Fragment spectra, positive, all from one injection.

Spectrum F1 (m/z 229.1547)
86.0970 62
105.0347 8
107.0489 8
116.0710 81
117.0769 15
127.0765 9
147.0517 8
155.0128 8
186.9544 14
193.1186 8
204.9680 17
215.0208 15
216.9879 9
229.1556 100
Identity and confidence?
C11H21N2O3+; most likely C11H20N2O3 as [M+H]+. No structure assigned. Likely class: Carboxylic acids and derivatives. (p = 0.93). Eluted at 0.9 min.
Chance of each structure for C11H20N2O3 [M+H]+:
H-Ile-Pro-OH, CCC(C)C(N)C(=O)N1CCCC1C(=O)O: 0.10
Leucylproline, CC(C)CC(N)C(=O)N1CCCC1C(=O)O: 0.07
something else: 0.83
Fragment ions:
86.0970 = C5H12N+
105.0347 = C7H5O+
107.0489 = C7H7O+
116.0710 = C5H10NO2+
127.0765 = C7H11O2+
229.1556 = C11H21N2O3+ precursor

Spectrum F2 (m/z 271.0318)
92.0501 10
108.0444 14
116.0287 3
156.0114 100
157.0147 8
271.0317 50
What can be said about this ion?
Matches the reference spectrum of sulfamethizole. Formula C9H10N4O2S2, ion [M+H]+, structure Cc1nnc(NS(=O)(=O)c2ccc(N)cc2)s1. Compound class: Benzenoids > Benzene and substituted derivatives. Eluted at 2.2 min.
Fragment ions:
92.0501 = C6H6N+ from *c1ccc(N)cc1
108.0444 = C6H6NO+
116.0287 = C3H6N3S+
156.0114 = C6H6NO2S+ from *S(=O)(=O)c1ccc(N)cc1
271.0317 = C9H11N4O2S2+ precursor

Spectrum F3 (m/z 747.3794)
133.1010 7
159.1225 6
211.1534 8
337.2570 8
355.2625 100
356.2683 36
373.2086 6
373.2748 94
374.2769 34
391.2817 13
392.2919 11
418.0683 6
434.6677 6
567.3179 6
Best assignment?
C36H59O16+; most likely C36H58O16 as [M+H]+. No structure assigned. Likely class: Steroids and steroid derivatives. (p = 0.94). Eluted at 3.9 min.
Chance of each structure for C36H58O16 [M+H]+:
CC(CCC(=O)O)C1CCC2C3C(O)CC4CC(OC5OC(C(=O)O)C(OC6OC(CO)C(O)C(O)C6O)C(O)C5O)CCC4(C)C3CC(O)C12C (in silico): 0.09
CC(CCC(=O)O)C1CCC2C3C(O)CC4CC(OC5OC(C(=O)O)C(O)C(OC6OC(CO)C(O)C(O)C6O)C5O)CCC4(C)C3CC(O)C12C (in silico): 0.07
something else: 0.84
Fragment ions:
133.1010 = C10H13+
337.2570 = C17H37O6+
355.2625 = C24H35O2+
373.2086 = C15H33O10+
373.2748 = C24H37O3+
391.2817 = C24H39O4+
567.3179 = C30H47O10+

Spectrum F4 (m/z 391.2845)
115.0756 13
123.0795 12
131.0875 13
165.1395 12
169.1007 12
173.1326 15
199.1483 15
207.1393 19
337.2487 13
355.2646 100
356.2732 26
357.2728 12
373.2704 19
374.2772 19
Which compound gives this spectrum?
The ion is C24H39O4+. Likely class: Steroids and steroid derivatives. (p = 1.00). Eluted at 4.0 min.
Fragment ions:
115.0756 = C6H11O2+
123.0795 = C8H11O+
169.1007 = C13H13+
173.1326 = C13H17+
199.1483 = C15H19+
207.1393 = C13H19O2+
355.2646 = C24H35O2+

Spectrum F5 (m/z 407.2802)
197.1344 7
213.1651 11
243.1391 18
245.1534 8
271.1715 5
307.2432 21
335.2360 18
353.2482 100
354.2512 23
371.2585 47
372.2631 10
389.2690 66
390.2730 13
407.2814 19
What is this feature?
C24H38O5, [M+H]+: 3-alpha-7-beta-12-keto or an isomer (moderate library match). C12CCC(C(C)CCC(=O)O)C1(C)C(=O)CC1C2C(O)CC2CC(O)CCC21C. Belongs to Lipids and lipid-like molecules > Steroids and steroid derivatives. Eluted at 4.2 min.
Fragment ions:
213.1651 = C16H21+
245.1534 = C16H21O2+
307.2432 = C23H31+
335.2360 = C24H31O+
353.2482 = C24H33O2+
371.2585 = C24H35O3+
389.2690 = C24H37O4+
407.2814 = C24H39O5+ precursor

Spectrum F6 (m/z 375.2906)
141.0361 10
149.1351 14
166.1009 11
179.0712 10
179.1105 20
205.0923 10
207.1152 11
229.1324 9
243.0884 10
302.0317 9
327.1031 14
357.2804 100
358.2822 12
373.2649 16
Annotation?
The ion is C24H39O3+. (p = 0.97). Eluted at 4.4 min.
Fragment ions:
179.0712 = C10H11O3+
357.2804 = C24H37O2+

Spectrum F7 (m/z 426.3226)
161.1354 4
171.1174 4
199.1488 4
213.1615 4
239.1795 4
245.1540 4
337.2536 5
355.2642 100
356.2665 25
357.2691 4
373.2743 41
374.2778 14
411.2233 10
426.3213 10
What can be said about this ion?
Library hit: cholic acid; C24H40O5; [M+NH4]+; CC(CCC(=O)O)C1CCC2C3C(O)CC4CC(O)CCC4(C)C3CC(O)C12C. (Lipids and lipid-like molecules / Steroids and steroid derivatives). Eluted at 4.5 min.
Fragment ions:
171.1174 = C13H15+
199.1488 = C15H19+
337.2536 = C24H33O+
355.2642 = C24H35O2+
373.2743 = C24H37O3+
426.3213 = C24H44NO5+ precursor

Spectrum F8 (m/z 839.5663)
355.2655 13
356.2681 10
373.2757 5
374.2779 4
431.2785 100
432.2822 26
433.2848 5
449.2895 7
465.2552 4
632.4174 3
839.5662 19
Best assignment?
The ion is C48H80NaO10+. Likely class: Steroids and steroid derivatives. (p = 1.00). Eluted at 4.5 min.
Fragment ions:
355.2655 = C24H35O2+
373.2757 = C24H37O3+
839.5662 = C48H80NaO10+ precursor

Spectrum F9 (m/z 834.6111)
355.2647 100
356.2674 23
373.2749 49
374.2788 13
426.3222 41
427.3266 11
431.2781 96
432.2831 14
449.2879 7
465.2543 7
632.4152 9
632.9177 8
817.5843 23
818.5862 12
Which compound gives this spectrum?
The ion is C48H84NO10+. Likely class: Steroids and steroid derivatives. (p = 0.97). Eluted at 4.5 min.
Fragment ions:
355.2647 = C24H35O2+
373.2749 = C24H37O3+
426.3222 = C24H44NO5+
431.2781 = C26H39O5+
449.2879 = C26H41O6+
632.4152 = C36H58NO8+
817.5843 = C48H81O10+

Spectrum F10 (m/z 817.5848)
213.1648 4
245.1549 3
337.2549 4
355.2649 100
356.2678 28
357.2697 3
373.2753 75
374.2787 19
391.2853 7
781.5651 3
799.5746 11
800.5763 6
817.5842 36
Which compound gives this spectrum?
The ion is C48H81O10+. Likely class: Steroids and steroid derivatives. (p = 1.00). Eluted at 4.5 min.
Fragment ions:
355.2649 = C24H35O2+
373.2753 = C24H37O3+
391.2853 = C24H39O4+
799.5746 = C48H79O9+
817.5842 = C48H81O10+ precursor

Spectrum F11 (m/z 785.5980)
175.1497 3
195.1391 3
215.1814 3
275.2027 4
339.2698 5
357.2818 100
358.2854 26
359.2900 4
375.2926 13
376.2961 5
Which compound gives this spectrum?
The ion is C48H81O8+. Likely class: Steroids and steroid derivatives. (p = 1.00). Eluted at 5.2 min.
Fragment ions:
339.2698 = C24H35O+
357.2818 = C24H37O2+
375.2926 = C24H39O3+

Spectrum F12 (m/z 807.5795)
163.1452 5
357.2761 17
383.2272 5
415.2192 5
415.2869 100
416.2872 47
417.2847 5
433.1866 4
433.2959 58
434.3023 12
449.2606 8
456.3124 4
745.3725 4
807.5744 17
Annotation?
The ion is C48H80NaO8+. Likely class: Steroids and steroid derivatives. (p = 0.97). Eluted at 5.2 min.
Fragment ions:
415.2869 = C26H39O4+
807.5744 = C48H80NaO8+ precursor

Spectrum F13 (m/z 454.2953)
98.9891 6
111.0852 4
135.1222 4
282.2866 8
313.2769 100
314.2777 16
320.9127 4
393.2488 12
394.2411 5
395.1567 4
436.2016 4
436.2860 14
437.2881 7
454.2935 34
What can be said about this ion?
Fragments are those of a lysophosphatidylethanolamine. Mass fits LPE 16:0, C21H44NO7P, as [M+H]+. Eluted at 6.0 min.
Fragment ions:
436.2860 = C21H43NO6P+
454.2935 = C21H45NO7P+ precursor

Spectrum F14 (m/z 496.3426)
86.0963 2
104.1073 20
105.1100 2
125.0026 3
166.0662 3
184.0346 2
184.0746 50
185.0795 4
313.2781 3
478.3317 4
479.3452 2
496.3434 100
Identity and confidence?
LPC 16:0, C24H50NO7P, [M+H]+; lysophosphatidylcholine by its class-specific fragments. Eluted at 6.1 min.
Fragment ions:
86.0963 = C5H12N+
104.1073 = C5H14NO+
166.0662 = C12H8N+
478.3317 = C24H49NO6P+
496.3434 = C24H51NO7P+ precursor

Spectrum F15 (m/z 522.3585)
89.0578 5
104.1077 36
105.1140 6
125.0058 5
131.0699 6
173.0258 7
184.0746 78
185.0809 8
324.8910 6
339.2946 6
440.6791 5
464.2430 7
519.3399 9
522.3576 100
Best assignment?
[M+H]+ of LPC 18:1, C26H52NO7P (rule-based lipid annotation). Eluted at 6.4 min.
Fragment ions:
104.1077 = C5H14NO+
131.0699 = C6H11O3+
522.3576 = C26H53NO7P+ precursor

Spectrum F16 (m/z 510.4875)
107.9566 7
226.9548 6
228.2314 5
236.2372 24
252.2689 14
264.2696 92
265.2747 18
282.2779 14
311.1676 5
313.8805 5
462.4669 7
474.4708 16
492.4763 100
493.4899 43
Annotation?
Head-group and chain ions give ceramide: Cer 18:1;O2/14:0, C32H63NO3, [M+H]+. Eluted at 9.2 min.
Fragment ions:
228.2314 = C14H30NO+
236.2372 = C16H30N+
252.2689 = C17H34N+
264.2696 = C18H34N+
282.2779 = C18H36NO+
462.4669 = C31H60NO+
474.4708 = C32H60NO+
492.4763 = C32H62NO2+

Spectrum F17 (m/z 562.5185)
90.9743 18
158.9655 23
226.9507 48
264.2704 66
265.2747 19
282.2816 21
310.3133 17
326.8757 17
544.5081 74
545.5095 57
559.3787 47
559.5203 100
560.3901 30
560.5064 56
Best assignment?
Head-group and chain ions give ceramide: Cer 18:1;O2/18:2, C36H67NO3, [M+H]+. Double-bond positions are not determined. Eluted at 9.4 min.
Fragment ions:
264.2704 = C18H34N+
544.5081 = C36H66NO2+

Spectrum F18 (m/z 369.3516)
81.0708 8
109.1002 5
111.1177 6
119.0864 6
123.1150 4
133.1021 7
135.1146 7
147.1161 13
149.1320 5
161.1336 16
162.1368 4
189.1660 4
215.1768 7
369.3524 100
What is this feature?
The ion is C27H45+. Likely class: Steroids and steroid derivatives. (p = 1.00). Eluted at 9.5 min.
Fragment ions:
81.0708 = C6H9+
109.1002 = C8H13+
111.1177 = C8H15+
119.0864 = C9H11+
133.1021 = C10H13+
147.1161 = C11H15+
149.1320 = C11H17+
161.1336 = C12H17+
369.3524 = C27H45+ precursor

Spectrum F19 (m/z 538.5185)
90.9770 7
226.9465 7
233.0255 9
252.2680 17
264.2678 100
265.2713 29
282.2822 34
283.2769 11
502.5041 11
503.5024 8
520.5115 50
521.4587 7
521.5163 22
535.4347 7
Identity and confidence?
Level 3: Cer 18:1;O2/16:0 | C34H67NO3 | [M+H]+. Eluted at 9.7 min.
Fragment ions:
252.2680 = C17H34N+
264.2678 = C18H34N+
520.5115 = C34H66NO2+

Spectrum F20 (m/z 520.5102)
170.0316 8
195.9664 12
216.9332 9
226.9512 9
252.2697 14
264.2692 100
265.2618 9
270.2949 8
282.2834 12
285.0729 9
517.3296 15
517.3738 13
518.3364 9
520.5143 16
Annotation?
The ion is C34H66NO2+. Likely class: Sphingolipids. (p = 0.98). Eluted at 9.8 min.
Fragment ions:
252.2697 = C17H34N+
264.2692 = C18H34N+
520.5143 = C34H66NO2+ precursor

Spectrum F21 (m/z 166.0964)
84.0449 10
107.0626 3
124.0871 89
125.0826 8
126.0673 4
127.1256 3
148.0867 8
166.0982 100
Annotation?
C8H12N3O+; most likely C8H11N3O as [M+H]+. No structure assigned. (p = 0.98). Eluted at 10.0 min.
Fragment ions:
84.0449 = C4H6NO+
124.0871 = C6H10N3+
126.0673 = C5H8N3O+
148.0867 = C8H10N3+
166.0982 = C8H12N3O+ precursor

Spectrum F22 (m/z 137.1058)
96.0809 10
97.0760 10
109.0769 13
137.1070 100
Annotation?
The ion is C8H13N2+. (p = 0.92). Eluted at 10.1 min.
Fragment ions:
96.0809 = C6H10N+
97.0760 = C5H9N2+
109.0769 = C6H9N2+
137.1070 = C8H13N2+ precursor

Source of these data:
Species: Homo sapiens
MS platform: impact
Extract: ethanol-water (9:1)
Time: day 6
Clinical group: healthy
Method: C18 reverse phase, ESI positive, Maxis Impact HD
Material: feces
Title: Malawi Legume Study
